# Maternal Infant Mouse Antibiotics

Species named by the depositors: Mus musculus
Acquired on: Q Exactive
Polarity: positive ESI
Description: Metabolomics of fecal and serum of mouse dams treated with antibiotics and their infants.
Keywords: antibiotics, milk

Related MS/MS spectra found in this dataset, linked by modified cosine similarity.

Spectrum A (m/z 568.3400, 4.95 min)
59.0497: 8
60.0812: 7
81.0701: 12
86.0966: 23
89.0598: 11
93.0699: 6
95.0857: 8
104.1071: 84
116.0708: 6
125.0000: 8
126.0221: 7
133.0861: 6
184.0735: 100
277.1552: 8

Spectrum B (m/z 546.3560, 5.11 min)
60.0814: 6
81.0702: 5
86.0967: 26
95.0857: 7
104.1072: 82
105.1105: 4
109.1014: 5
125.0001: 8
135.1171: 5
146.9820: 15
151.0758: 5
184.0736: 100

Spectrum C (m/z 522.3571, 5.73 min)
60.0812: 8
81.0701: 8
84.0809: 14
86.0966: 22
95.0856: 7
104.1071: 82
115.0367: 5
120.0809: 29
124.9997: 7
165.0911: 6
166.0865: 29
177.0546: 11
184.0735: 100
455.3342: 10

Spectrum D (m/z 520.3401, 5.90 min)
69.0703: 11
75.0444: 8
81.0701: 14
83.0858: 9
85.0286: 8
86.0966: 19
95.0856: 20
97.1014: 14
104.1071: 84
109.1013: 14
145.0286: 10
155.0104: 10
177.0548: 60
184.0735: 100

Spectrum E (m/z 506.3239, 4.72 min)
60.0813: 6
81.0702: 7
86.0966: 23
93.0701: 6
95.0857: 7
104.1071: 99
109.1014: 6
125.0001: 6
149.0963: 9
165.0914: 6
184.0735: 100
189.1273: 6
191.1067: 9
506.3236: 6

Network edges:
B - E: 40.0320 (+C3H4)
A - E: 62.0161 (+C5H2)
B - D: 26.0159 (+C2H2)
B - C: 23.9989 (+C2)

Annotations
E: Main product ions: 184.0735 C5H15NO4P+, 149.0963 C10H13O+, 104.1071 C5H14NO+, 86.0966 C5H12N+. Lipid: LPC 17:2 (C25H48NO7P, [M+H]+). Double-bond position and branching are not determined.
B: The ion is C28H53NO7P+. Likely class: Glycerophospholipids.
A: Level 3: LPC 22:6 | C30H50NO7P | [M+H]+. Double-bond position and branching are not determined.
D: Peaks explained: 184.0735 C5H15NO4P+, 104.1071 C5H14NO+. Lipid: LPC 18:2 (C26H50NO7P, [M+H]+).
C: Level 3: LPC 18:1 | C26H52NO7P | [M+H]+. Double-bond position and branching are not determined.
